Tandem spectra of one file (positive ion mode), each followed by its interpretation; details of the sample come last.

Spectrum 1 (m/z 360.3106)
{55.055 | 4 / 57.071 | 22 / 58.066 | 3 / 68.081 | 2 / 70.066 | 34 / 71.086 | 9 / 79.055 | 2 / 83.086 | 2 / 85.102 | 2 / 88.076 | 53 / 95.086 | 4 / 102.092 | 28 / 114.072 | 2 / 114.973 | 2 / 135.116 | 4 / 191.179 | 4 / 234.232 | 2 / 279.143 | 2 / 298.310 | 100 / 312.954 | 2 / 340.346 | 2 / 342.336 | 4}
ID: Composition C20H42NO4+; not identified further. Confidence 0.98. tR 365 s.
Fragment ions: 57.071: C4H9+; 71.086: C5H11+; 298.310: C19H40NO+ (CH2O3 lost)

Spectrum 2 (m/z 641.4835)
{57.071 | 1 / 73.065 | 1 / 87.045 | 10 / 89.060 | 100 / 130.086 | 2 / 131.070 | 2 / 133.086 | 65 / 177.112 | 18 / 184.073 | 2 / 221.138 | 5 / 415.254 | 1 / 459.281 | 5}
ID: Likely formula C33H68O11 ([M+H]+, ion C33H69O11+). Class: Organooxygen compounds. Confidence 0.96. tR 460 s.
Fragment ions: 87.045: C4H7O2+; 89.060: C4H9O2+; 133.086: C6H13O3+; 177.112: C8H17O4+; 221.138: C10H21O5+; 459.281: C20H43O11+
Ranked candidates for C33H68O11 [M+H]+: C13-Alcohol-10-ethoxylate, CCCCCCCCCCCCCOCCOCCOCCOCCOCCOCCOCCOCCOCCOCCO: 30%; CCCCCCCCCCCC(C)OCCOCCOCCOCCOCCOCCOCCOCCOCCOCCO: 6%; none of these: 64%

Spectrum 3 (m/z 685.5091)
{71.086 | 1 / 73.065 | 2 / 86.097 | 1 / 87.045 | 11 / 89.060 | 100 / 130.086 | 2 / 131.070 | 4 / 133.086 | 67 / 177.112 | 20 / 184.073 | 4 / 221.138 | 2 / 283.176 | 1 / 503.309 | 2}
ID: Composition C35H73O12+; not identified further. This ion alone may not settle the call. Confidence 0.93. tR 460 s.
Fragment ions: 87.045: C4H7O2+; 89.060: C4H9O2+; 131.070: C6H11O3+; 133.086: C6H13O3+; 177.112: C8H17O4+

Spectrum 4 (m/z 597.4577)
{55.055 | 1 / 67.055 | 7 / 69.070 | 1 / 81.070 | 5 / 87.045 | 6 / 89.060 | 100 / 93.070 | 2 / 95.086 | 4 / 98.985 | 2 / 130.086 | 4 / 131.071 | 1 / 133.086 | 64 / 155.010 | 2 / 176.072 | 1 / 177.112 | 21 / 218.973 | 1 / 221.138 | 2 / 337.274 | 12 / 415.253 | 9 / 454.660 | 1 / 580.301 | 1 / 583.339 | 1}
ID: Likely formula C31H64O10 ([M+H]+, ion C31H65O10+). Confidence 0.91. tR 461 s.
Fragment ions: 67.055: C5H7+; 81.070: C6H9+; 87.045: C4H7O2+; 89.060: C4H9O2+; 95.086: C7H11+; 133.086: C6H13O3+; 177.112: C8H17O4+
Ranked candidates for C31H64O10 [M+H]+: CCCCCCCCCCCCCOCCOCCOCCOCCOCCOCCOCCOCCOCCO: 15%; none of these: 85%

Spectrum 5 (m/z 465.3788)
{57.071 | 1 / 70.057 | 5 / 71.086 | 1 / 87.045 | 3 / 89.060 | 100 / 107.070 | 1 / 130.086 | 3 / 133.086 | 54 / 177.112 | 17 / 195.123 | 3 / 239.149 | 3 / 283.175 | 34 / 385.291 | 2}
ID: Likely formula C25H52O7 ([M+H]+, ion C25H53O7+). Class: Organooxygen compounds. Confidence 0.99. tR 466 s.
Fragment ions: 283.175: C12H27O7+
Ranked candidates for C25H52O7 [M+H]+: CCCCCCCCCCCCCOCCOCCOCCOCCOCCOCCO: 18%; CCCCCCCCCCCC(C)OCCOCCOCCOCCOCCOCCO (in silico): 9%; none of these: 73%

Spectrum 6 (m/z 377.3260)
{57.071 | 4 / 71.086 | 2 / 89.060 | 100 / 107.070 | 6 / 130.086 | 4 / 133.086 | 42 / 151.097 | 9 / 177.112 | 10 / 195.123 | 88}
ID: Likely formula C21H44O5 ([M+H]+, ion C21H45O5+). Class: Organooxygen compounds. Confidence 0.98. tR 466 s.
Fragment ions: 57.071: C4H9+; 107.070: C4H11O3+; 151.097: C6H15O4+; 195.123: C8H19O5+
Ranked candidates for C21H44O5 [M+H]+: 2-[2-[2-(2-tridecoxyethoxy)ethoxy]ethoxy]ethanol, CCCCCCCCCCCCCOCCOCCOCCOCCO: 46%; 2-[2-[2-[2-(11-methyldodecoxy)ethoxy]ethoxy]ethoxy]ethanol, CC(C)CCCCCCCCCCOCCOCCOCCOCCO: 3%; none of these: 51%

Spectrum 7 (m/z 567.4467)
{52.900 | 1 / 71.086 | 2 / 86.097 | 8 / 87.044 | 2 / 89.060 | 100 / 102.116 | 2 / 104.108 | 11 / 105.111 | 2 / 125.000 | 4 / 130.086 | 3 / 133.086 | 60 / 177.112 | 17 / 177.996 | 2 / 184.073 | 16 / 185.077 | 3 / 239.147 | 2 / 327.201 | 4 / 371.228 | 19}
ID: Likely formula C30H62O9 ([M+H]+, ion C30H63O9+). Confidence 0.96. tR 485 s.
Fragment ions: 89.060: C4H9O2+; 133.086: C6H13O3+; 177.112: C8H17O4+; 184.073: C9H12O4+•; 371.228: C16H35O9+
Ranked candidates for C30H62O9 [M+H]+: CCCCCCCCCCCCCCOCCOCCOCCOCCOCCOCCOCCOCCO: 30%; none of these: 70%

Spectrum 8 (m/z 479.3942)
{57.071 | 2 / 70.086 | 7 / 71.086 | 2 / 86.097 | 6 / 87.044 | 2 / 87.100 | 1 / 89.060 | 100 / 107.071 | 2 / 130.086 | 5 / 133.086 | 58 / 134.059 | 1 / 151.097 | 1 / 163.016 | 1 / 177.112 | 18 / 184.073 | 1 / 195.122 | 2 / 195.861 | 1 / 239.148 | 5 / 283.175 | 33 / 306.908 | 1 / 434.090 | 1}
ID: Likely formula C26H54O7 ([M+H]+, ion C26H55O7+). Class: Organooxygen compounds. Confidence 0.98. tR 487 s.
Fragment ions: 283.175: C12H27O7+
Ranked candidates for C26H54O7 [M+H]+: 3,6,9,12,15,18-Hexaoxadotriacontan-1-ol, CCCCCCCCCCCCCCOCCOCCOCCOCCOCCOCCO: 29%; CCCCCCCCCCCCC(C)OCCOCCOCCOCCOCCOCCO (in silico): 5%; none of these: 66%

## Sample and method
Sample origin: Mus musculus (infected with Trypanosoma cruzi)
Instrument: Q Exactive
Sample metadata: latitude and longitude as deposited: 35.19 N, 97.44 W; material: blood plasma; health: acute Chagas disease; method: polar C18, positive mode, Q Exactive; treatment: benznidazole; extract: methanol (100%)
Data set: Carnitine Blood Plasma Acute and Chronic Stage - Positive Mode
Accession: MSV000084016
